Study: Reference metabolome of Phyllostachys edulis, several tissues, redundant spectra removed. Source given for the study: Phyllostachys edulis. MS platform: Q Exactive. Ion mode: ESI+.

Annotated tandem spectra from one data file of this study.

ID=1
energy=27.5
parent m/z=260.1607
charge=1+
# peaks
56.9657/7  72.0816/25(C4H10N+ loss of C7H12N2O4)  84.0451/13(C4H6NO+ loss of C7H16N2O3)
84.0815/100(C5H10N+ loss of C6H12N2O4)  86.0971/52(C5H12N+ loss of C6H10N2O4)  98.9759/16
100.0763/13(C5H10NO+ loss of C6H12N2O3)  116.9862/9  119.0192/14
120.0202/12  129.1025/17(C6H13N2O+ loss of C5H9NO3)  130.0501/13(C5H8NO3+ loss of C6H14N2O)
130.0865/10(C6H12NO2+ loss of C5H10N2O2)  143.1179/16(C7H15N2O+ loss of C4H7NO3)  147.0766/16(C5H11N2O3+ loss of C6H11NO)
147.1130/13(C6H15N2O2+ loss of C5H7NO2)  176.0103/9  190.0260/8
200.0767/6  218.0212/15  236.0311/8
243.1703/8
ID: Ion C11H22N3O4+, likely [M+H]+ of C11H21N3O4; structure open. (p = 0.93)

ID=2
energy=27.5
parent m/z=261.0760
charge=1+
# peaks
56.9657/5  86.0972/4  98.9759/8
115.0547/9(C9H7+ loss of C5H6O5)  116.0625/10(C9H8+•)  117.0702/6(C9H9+ loss of C5H4O5)
128.0624/10(C10H8+•)  143.0493/7(C10H7O+ loss of C4H6O4)  145.0649/11(C10H9O+ loss of C4H4O4)
156.0571/40(C11H8O+•)  157.0650/28(C11H9O+ loss of C3H4O4)  171.0440/14(C11H7O2+ loss of C3H6O3)
172.0520/12(C11H8O2+•)  173.0599/16(C11H9O2+ loss of C3H4O3)  200.0469/40(C12H8O3+•)
201.0545/14(C12H9O3+ loss of C2H4O2)  202.0624/6  217.0861/67(C13H13O3+ loss of CO2)
228.0419/28(C13H8O4+•)  229.0497/15(C13H9O4+ loss of CH4O)  246.0525/19(C13H10O5+•)
261.0758/100(precursor)
ID: Ion C14H13O5+, likely [M+H]+ of C14H12O5; structure open. (p = 0.92).
Structure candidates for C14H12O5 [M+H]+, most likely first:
- COc1cc2cc3c(cc2c(OC)c1O)COC3=O: 0.15
- not listed: 0.85

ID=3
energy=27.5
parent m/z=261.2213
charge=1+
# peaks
55.0551/12(C4H7+)  67.0551/38(C5H7+ loss of C13H22O)  69.0707/12(C5H9+ loss of C13H20O)
79.0550/53(C6H7+ loss of C12H22O)  81.0706/44(C6H9+ loss of C12H20O)  91.0548/29(C7H7+ loss of C11H22O)
93.0705/66(C7H9+ loss of C11H20O)  95.0861/35(C7H11+ loss of C11H18O)  105.0702/18(C8H9+ loss of C10H20O)
107.0860/44(C8H11+ loss of C10H18O)  109.1015/13(C8H13+ loss of C10H16O)  119.0858/13(C9H11+ loss of C9H18O)
121.1014/42(C9H13+ loss of C9H16O)  131.0857/14(C10H11+ loss of C8H18O)  133.1014/12(C10H13+ loss of C8H16O)
135.1170/34(C10H15+ loss of C8H14O)  145.1014/12(C11H13+ loss of C7H16O)  149.1326/26(C11H17+ loss of C7H12O)
161.1328/11(C12H17+ loss of C6H12O)  163.1482/20(C12H19+ loss of C6H10O)  243.2110/29(C18H27+ loss of H2O)
261.2215/100(precursor)
ID: Composition C18H29O+; not identified further. (p = 1.00)

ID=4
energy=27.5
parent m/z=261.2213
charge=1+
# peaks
67.0551/46(C5H7+ loss of C13H22O)  69.0707/13(C5H9+ loss of C13H20O)  79.0550/56(C6H7+ loss of C12H22O)
81.0706/44(C6H9+ loss of C12H20O)  91.0548/32(C7H7+ loss of C11H22O)  93.0705/73(C7H9+ loss of C11H20O)
95.0861/33(C7H11+ loss of C11H18O)  105.0703/19(C8H9+ loss of C10H20O)  107.0860/49(C8H11+ loss of C10H18O)
109.1016/15(C8H13+ loss of C10H16O)  119.0858/18(C9H11+ loss of C9H18O)  121.1014/38(C9H13+ loss of C9H16O)
131.0858/14(C10H11+ loss of C8H18O)  133.1013/13(C10H13+ loss of C8H16O)  135.1170/38(C10H15+ loss of C8H14O)
145.1013/15(C11H13+ loss of C7H16O)  149.1326/25(C11H17+ loss of C7H12O)  161.1325/13(C12H17+ loss of C6H12O)
163.1483/18(C12H19+ loss of C6H10O)  173.1326/12(C13H17+ loss of C5H12O)  243.2110/28(C18H27+ loss of H2O)
261.2216/100(precursor)
ID: Composition C18H29O+; not identified further. (p = 1.00)

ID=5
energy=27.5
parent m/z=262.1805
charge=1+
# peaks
87.0447/32(C4H7O2+ loss of C12H17N)  88.0764/3(C4H10NO+ loss of C12H14O)  118.0655/12(C8H8N+ loss of C8H16O2)
132.0809/5(C9H10N+ loss of C7H14O2)  132.1021/4(C6H14NO2+ loss of C10H10)  146.0963/4(C10H12N+ loss of C6H12O2)
150.1129/4  176.1436/75(C12H18N+ loss of C4H6O2)  262.1804/100(precursor)
ID: Composition C16H24NO2+; not identified further. (p = 0.99)

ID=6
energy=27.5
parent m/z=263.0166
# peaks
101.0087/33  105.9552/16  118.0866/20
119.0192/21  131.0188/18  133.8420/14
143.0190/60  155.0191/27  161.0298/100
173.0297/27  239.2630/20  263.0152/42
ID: No annotation.

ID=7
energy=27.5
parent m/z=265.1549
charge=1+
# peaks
72.0816/16(C4H10N+ (*CCCCN))  89.0391/5(C7H5+ loss of C7H16N2O3)  89.1080/12(C4H13N2+ (*NCCCCN))
117.0339/21(C8H5O+ loss of C6H16N2O2)  145.0285/58(C9H5O2+ loss of C5H16N2O)  149.0599/8(C9H9O2+ (*C=Cc1ccc(O)c(OC)c1))
177.0548/100(C10H9O3+ feruloyl acylium)  248.1285/5(C14H18NO3+ loss of NH3)  265.1548/13(precursor)
ID: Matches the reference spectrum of Feruloylputrescine. Formula C14H20N2O3, ion [M+H]+, structure COc1cc(C=CC(=O)NCCCCN)ccc1O.

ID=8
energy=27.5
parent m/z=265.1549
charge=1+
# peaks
72.0816/9(C4H10N+ (*CCCCN))  89.0392/5(C7H5+ loss of C7H16N2O3)  89.1080/5(C4H13N2+ (*NCCCCN))
117.0339/19(C8H5O+ loss of C6H16N2O2)  145.0285/58(C9H5O2+ loss of C5H16N2O)  149.0598/7(C9H9O2+ (*C=Cc1ccc(O)c(OC)c1))
177.0548/100(C10H9O3+ feruloyl acylium)  248.1283/7(C14H18NO3+ loss of NH3)  265.1549/14(precursor)
ID: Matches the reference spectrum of Feruloylputrescine. Formula C14H20N2O3, ion [M+H]+, structure COc1cc(C=CC(=O)NCCCCN)ccc1O. Isomers are not excluded.

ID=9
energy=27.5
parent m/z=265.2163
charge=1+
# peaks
55.0551/12(C4H7+)  56.9657/5  67.0551/100(C5H7+ loss of C12H22O2)
69.0707/12(C5H9+ loss of C12H20O2)  79.0550/15(C6H7+ loss of C11H22O2)  81.0706/93(C6H9+ loss of C11H20O2)
83.0861/5(C6H11+ loss of C11H18O2)  91.0549/5(C7H7+ loss of C10H22O2)  93.0705/12(C7H9+ loss of C10H20O2)
95.0861/85(C7H11+ loss of C10H18O2)  105.0703/4(C8H9+ loss of C9H20O2)  107.0860/8(C8H11+ loss of C9H18O2)
109.1016/66(C8H13+ loss of C9H16O2)  121.1017/9(C9H13+ loss of C8H16O2)  123.1172/30(C9H15+ loss of C8H14O2)
124.1124/14  135.1170/6(C10H15+ loss of C7H14O2)  137.1329/7(C10H17+ loss of C7H12O2)
173.1322/5  247.2065/4(C17H27O+ loss of H2O)  265.2169/50(precursor)
ID: Composition C17H29O2+; not identified further. (p = 1.00)

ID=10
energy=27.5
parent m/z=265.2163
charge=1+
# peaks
55.0551/12(C4H7+)  56.9657/5  67.0551/100(C5H7+ loss of C12H22O2)
69.0707/12(C5H9+ loss of C12H20O2)  79.0550/15(C6H7+ loss of C11H22O2)  81.0706/93(C6H9+ loss of C11H20O2)
83.0861/5(C6H11+ loss of C11H18O2)  91.0549/5(C7H7+ loss of C10H22O2)  93.0705/12(C7H9+ loss of C10H20O2)
95.0861/85(C7H11+ loss of C10H18O2)  105.0703/4(C8H9+ loss of C9H20O2)  107.0860/8(C8H11+ loss of C9H18O2)
109.1016/66(C8H13+ loss of C9H16O2)  121.1017/9(C9H13+ loss of C8H16O2)  123.1172/30(C9H15+ loss of C8H14O2)
124.1124/14  135.1170/6(C10H15+ loss of C7H14O2)  137.1329/7(C10H17+ loss of C7H12O2)
173.1322/5  247.2065/4(C17H27O+ loss of H2O)  265.2169/50(precursor)
ID: Composition C17H29O2+; not identified further. (p = 1.00)

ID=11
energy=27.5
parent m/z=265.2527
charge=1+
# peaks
55.0551/57(C4H7+)  57.0708/23(C4H9+)  67.0551/60(C5H7+ loss of C13H26O)
69.0707/79(C5H9+ loss of C13H24O)  71.0864/12(C5H11+ loss of C13H22O)  79.0550/32(C6H7+ loss of C12H26O)
81.0706/66(C6H9+ loss of C12H24O)  83.0863/57(C6H11+ loss of C12H22O)  93.0705/41(C7H9+ loss of C11H24O)
95.0861/68(C7H11+ loss of C11H22O)  97.0654/19(C6H9O+ loss of C12H24)  97.1018/42(C7H13+ loss of C11H20O)
107.0860/25(C8H11+ loss of C10H22O)  109.1016/33(C8H13+ loss of C10H20O)  111.0808/12(C7H11O+ loss of C11H22)
111.1173/15(C8H15+ loss of C10H18O)  121.1015/54(C9H13+ loss of C9H20O)  123.1171/12(C9H15+ loss of C9H18O)
135.1170/45(C10H15+ loss of C8H18O)  149.1327/18(C11H17+ loss of C7H16O)  247.2423/44(C18H31+ loss of H2O)
265.2528/100(precursor)
ID: Ion C18H33O+, likely [M+H-H2O]+ of C18H34O2; structure open. (p = 0.93)

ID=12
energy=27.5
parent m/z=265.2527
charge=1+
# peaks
55.0551/58(C4H7+)  57.0708/27(C4H9+)  67.0551/60(C5H7+ loss of C13H26O)
69.0707/78(C5H9+ loss of C13H24O)  71.0864/14(C5H11+ loss of C13H22O)  79.0550/34(C6H7+ loss of C12H26O)
81.0706/71(C6H9+ loss of C12H24O)  83.0863/62(C6H11+ loss of C12H22O)  93.0705/42(C7H9+ loss of C11H24O)
95.0861/69(C7H11+ loss of C11H22O)  97.0654/19(C6H9O+ loss of C12H24)  97.1017/37(C7H13+ loss of C11H20O)
107.0860/25(C8H11+ loss of C10H22O)  109.1016/34(C8H13+ loss of C10H20O)  111.0809/13(C7H11O+ loss of C11H22)
111.1172/11(C8H15+ loss of C10H18O)  121.1015/54(C9H13+ loss of C9H20O)  123.1171/13(C9H15+ loss of C9H18O)
135.1170/42(C10H15+ loss of C8H18O)  149.1327/19(C11H17+ loss of C7H16O)  247.2422/44(C18H31+ loss of H2O)
265.2528/100(precursor)
ID: Ion C18H33O+, likely [M+H-H2O]+ of C18H34O2; structure open. (p = 0.93)

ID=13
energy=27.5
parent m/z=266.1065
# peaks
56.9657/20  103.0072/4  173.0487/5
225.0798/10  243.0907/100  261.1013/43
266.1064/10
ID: Unknown.

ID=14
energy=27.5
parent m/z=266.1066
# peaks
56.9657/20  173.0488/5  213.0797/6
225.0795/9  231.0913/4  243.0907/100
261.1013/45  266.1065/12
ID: Unknown.

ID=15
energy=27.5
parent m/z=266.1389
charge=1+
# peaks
72.0816/9(C4H10N+ loss of C10H10O4)  89.0392/6(C7H5+ loss of C7H15NO4)  117.0339/22(C8H5O+ loss of C6H15NO3)
145.0285/57(C9H5O2+ loss of C5H15NO2)  149.0599/8(C9H9O2+ loss of C5H11NO2)  177.0548/100(C10H9O3+ loss of C4H11NO)
ID: Composition C14H20NO4+; not identified further. (p = 1.00)

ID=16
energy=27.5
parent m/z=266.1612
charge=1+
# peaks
117.0339/7(C8H5O+ loss of C4H15N5O)  136.0620/100(C5H6N5+ loss of C7H14O2)  145.0286/19(C9H5O2+ loss of C3H15N5)
177.0548/33  234.1351/19(C11H16N5O+ loss of CH4O)  266.1612/46(precursor)
ID: Ion C12H20N5O2+, likely [M+H]+ of C12H19N5O2; structure open. (p = 0.94)

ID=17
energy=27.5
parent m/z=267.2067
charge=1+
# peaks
55.0551/5(C4H7+)  58.0661/5(C3H8N+)  80.0503/6(C5H6N+ loss of C10H21NO2)
81.0342/6(C5H5O+ loss of C10H22N2O)  81.0705/5(C6H9+ loss of C9H18N2O2)  82.0659/21(C5H8N+ loss of C10H19NO2)
94.0657/4(C6H8N+ loss of C9H19NO2)  108.0813/14(C7H10N+ loss of C8H17NO2)  120.0811/10(C8H10N+ loss of C7H17NO2)
224.1646/100(C13H22NO2+ loss of C2H5N)  232.1696/7(C15H22NO+ loss of H2O + NH3)  249.1965/5(C15H25N2O+ loss of H2O)
250.1804/12(C15H24NO2+ loss of NH3)  267.2070/65(precursor)
ID: Composition C15H27N2O2+; not identified further. (p = 0.98)

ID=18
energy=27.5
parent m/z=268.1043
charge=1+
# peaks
56.9656/5  69.0343/5(C4H5O+ loss of C6H9N5O3)  70.0659/5(C4H8N+ loss of C6H6N4O4)
84.0815/5(C5H10N+ loss of C5H4N4O4)  85.0291/8(C4H5O2+ loss of C6H9N5O2)  94.0657/5(C6H8N+ loss of C4H6N4O4)
110.0714/6(C5H8N3+ loss of C5H6N2O4)  135.0303/4(C5H3N4O+ loss of C5H11NO3)  136.0620/30(C5H6N5+ loss of C5H8O4)
150.0551/29(C8H8NO2+ loss of C2H6N4O2)  151.0588/44  152.0568/100(C5H6N5O+ loss of C5H8O3)
153.0408/7(C5H5N4O2+ loss of C5H9NO2)  244.0666/6  245.0512/4
268.1038/5(precursor)
ID: Ion C10H14N5O4+, likely [M+H]+ of C10H13N5O4; structure open. (p = 0.96).
Structure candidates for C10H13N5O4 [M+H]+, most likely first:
- Nc1nc(=O)c2ncn(C3OC(CO)CC3O)c2[nH]1: 0.07
- 2'-Deoxyguanosine, N=c1nc(O)c2ncn(C3CC(O)C(CO)O3)c2[nH]1: 0.05
- not listed: 0.88

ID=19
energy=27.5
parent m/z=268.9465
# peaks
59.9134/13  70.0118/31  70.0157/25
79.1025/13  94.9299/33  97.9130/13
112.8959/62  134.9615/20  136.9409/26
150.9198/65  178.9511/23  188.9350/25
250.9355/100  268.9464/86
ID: Unknown.

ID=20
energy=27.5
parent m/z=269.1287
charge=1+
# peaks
55.0551/6(C4H7+)  57.0344/5(C3H5O+)  67.0551/16(C5H7+)
69.0708/6(C5H9+)  79.0550/9(C6H7+ loss of C10H10N2O2)  81.0706/21(C6H9+ loss of C10H8N2O2)
91.0549/9(C7H7+ loss of C9H10N2O2)  93.0705/13(C7H9+ loss of C9H8N2O2)  95.0861/8(C7H11+ loss of C9H6N2O2)
105.0704/5(C8H9+ loss of C8H8N2O2)  107.0859/8(C8H11+ loss of C8H6N2O2)  149.1326/7
159.1171/5(C12H15+ loss of C4H2N2O2)  167.0732/6  195.0676/5
209.0836/7  212.1071/23(C14H14NO+ loss of C2H3NO)  224.1071/65(C15H14NO+ loss of CH3NO)
240.1024/9(C15H14NO2+ loss of CH3N)  251.1181/43(C16H15N2O+ loss of H2O)  252.1020/100(C16H14NO2+ loss of NH3)
269.1289/35(precursor)
ID: Ion C16H17N2O2+, likely [M+H]+ of C16H16N2O2; structure open. (p = 0.84)

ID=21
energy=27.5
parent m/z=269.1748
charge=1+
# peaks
55.0552/24(C4H7+)  57.0344/26(C3H5O+)  67.0551/81(C5H7+)
69.0707/24(C5H9+)  79.0550/51(C6H7+ loss of C9H18O4)  81.0706/100(C6H9+ loss of C9H16O4)
83.0861/18(C6H11+ loss of C9H14O4)  91.0548/33(C7H7+ loss of C8H18O4)  93.0705/72(C7H9+ loss of C8H16O4)
95.0860/25(C7H11+ loss of C8H14O4)  97.0654/15(C6H9O+ loss of C9H16O3)  107.0860/36(C8H11+ loss of C7H14O4)
117.0701/16(C9H9+ loss of C6H16O4)  121.1015/17(C9H13+ loss of C6H12O4)  131.0858/14(C10H11+ loss of C5H14O4)
133.1013/21(C10H13+ loss of C5H12O4)  135.1171/14(C10H15+ loss of C5H10O4)  149.1327/36(C11H17+ loss of C4H8O4)
159.1169/27(C12H15+ loss of C3H10O4)  177.1274/15(C12H17O+ loss of C3H8O3)  195.1376/14(C12H19O2+ loss of C3H6O2)
269.1747/63(precursor)
ID: Composition C15H25O4+; not identified further. (p = 1.00)

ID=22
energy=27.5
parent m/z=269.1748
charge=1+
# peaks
55.0552/22(C4H7+)  57.0344/39(C3H5O+)  67.0551/87(C5H7+)
69.0707/39(C5H9+)  79.0550/48(C6H7+ loss of C9H18O4)  81.0706/100(C6H9+ loss of C9H16O4)
83.0500/12(C5H7O+ loss of C10H18O3)  83.0863/24(C6H11+ loss of C9H14O4)  91.0549/21(C7H7+ loss of C8H18O4)
93.0704/78(C7H9+ loss of C8H16O4)  95.0861/31(C7H11+ loss of C8H14O4)  97.0655/19(C6H9O+ loss of C9H16O3)
105.0701/11(C8H9+ loss of C7H16O4)  107.0859/48(C8H11+ loss of C7H14O4)  117.0701/11(C9H9+ loss of C6H16O4)
121.1015/31(C9H13+ loss of C6H12O4)  131.0860/13(C10H11+ loss of C5H14O4)  135.1168/12(C10H15+ loss of C5H10O4)
149.1326/58(C11H17+ loss of C4H8O4)  159.1169/23(C12H15+ loss of C3H10O4)  195.1381/12(C12H19O2+ loss of C3H6O2)
269.1743/42(precursor)
ID: Composition C15H25O4+; not identified further. (p = 1.00)

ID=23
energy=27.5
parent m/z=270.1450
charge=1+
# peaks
69.0707/10(C5H9+)  70.0660/17(C4H8N+)  83.0612/9(C4H7N2+ loss of C8H13NO4)
84.0815/6(C5H10N+ loss of C7H10N2O4)  85.0291/6(C4H5O2+ loss of C8H15N3O2)  95.0610/20(C5H7N2+ loss of C7H13NO4)
97.0654/7(C6H9O+ loss of C6H11N3O3)  101.0088/9  110.0717/66(C5H8N3+ loss of C7H12O4)
115.0243/10  119.0193/20  131.0190/7
133.0348/10  138.0553/7(C7H8NO2+ loss of C5H12N2O2)  156.0772/8(C6H10N3O2+ loss of C6H10O2)
163.0392/6(C9H7O3+ loss of C3H13N3O)  179.1181/16(C10H15N2O+ loss of C2H5NO3)  206.1290/10(C11H16N3O+ loss of CH2O2 + H2O)
209.1289/5(C11H17N2O2+ loss of CH3NO2)  224.1396/52(C11H18N3O2+ loss of CH2O2)  265.0249/7
270.1449/100(precursor)
ID: Ion C12H20N3O4+, likely [M+H]+ of C12H19N3O4; structure open. (p = 0.96)

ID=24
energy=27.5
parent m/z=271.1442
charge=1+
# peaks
67.0551/5(C5H7+)  81.0707/6(C6H9+ loss of C10H10N2O2)  108.0812/10(C7H10N+ loss of C9H9NO2)
159.0809/5(C11H11O+ loss of C5H8N2O)  168.0811/6(C12H10N+ loss of C4H9NO2)  169.0890/4(C12H11N+•)
183.1043/8(C13H13N+•)  196.0754/6(C13H10NO+ loss of C3H9NO)  197.0835/8(C13H11NO+•)
198.1282/9(C14H16N+ loss of C2H3NO2)  199.0870/8(C12H11N2O+ loss of C4H8O)  211.0994/15(C14H13NO+•)
213.1025/14(C13H13N2O+ loss of C3H6O)  214.1094/5  226.1230/33(C15H16NO+ loss of CH3NO)
227.1180/24(C14H15N2O+ loss of C2H4O)  228.1259/29(C14H16N2O+•)  243.1496/25(C15H19N2O+ loss of CO)
253.1337/4(C16H17N2O+ loss of H2O)  255.1130/35(C15H15N2O2+ loss of CH4)  256.1208/39(C15H16N2O2+•)
271.1444/100(precursor)
ID: Ion C16H19N2O2+, likely [M+H]+ of C16H18N2O2; structure open. (p = 0.92)

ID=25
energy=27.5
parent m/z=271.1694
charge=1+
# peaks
55.0551/11(C4H7+)  57.0344/9(C3H5O+)  67.0551/15(C5H7+)
69.0706/9(C5H9+)  79.0549/12(C6H7+ loss of C12H16O2)  81.0706/19(C6H9+ loss of C12H14O2)
91.0548/12(C7H7+ loss of C11H16O2)  93.0704/8(C7H9+ loss of C11H14O2)  95.0861/15(C7H11+ loss of C11H12O2)
105.0703/7(C8H9+ loss of C10H14O2)  117.0702/13(C9H9+ loss of C9H14O2)  119.0857/11(C9H11+ loss of C9H12O2)
129.0701/7(C10H9+ loss of C8H14O2)  131.0856/7(C10H11+ loss of C8H12O2)  135.0804/6(C9H11O+ loss of C9H12O)
144.0570/10(C10H8O+•)  145.1015/6(C11H13+ loss of C7H10O2)  159.0805/100(C11H11O+ loss of C7H12O)
173.0964/8(C12H13O+ loss of C6H10O)  185.0961/9(C13H13O+ loss of C5H10O)  253.1588/8(C18H21O+ loss of H2O)
271.1686/75(precursor)
ID: Composition C18H23O2+; not identified further. (p = 1.00).
Structure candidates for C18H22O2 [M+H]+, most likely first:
- CC12CCC3=C4CCC(=O)C=C4C=CC3C1CCC2O: 0.12
- CC12CCCC1C1C(=O)CC3=CC(=O)CCC3=C1CC2: 0.04
- not listed: 0.84
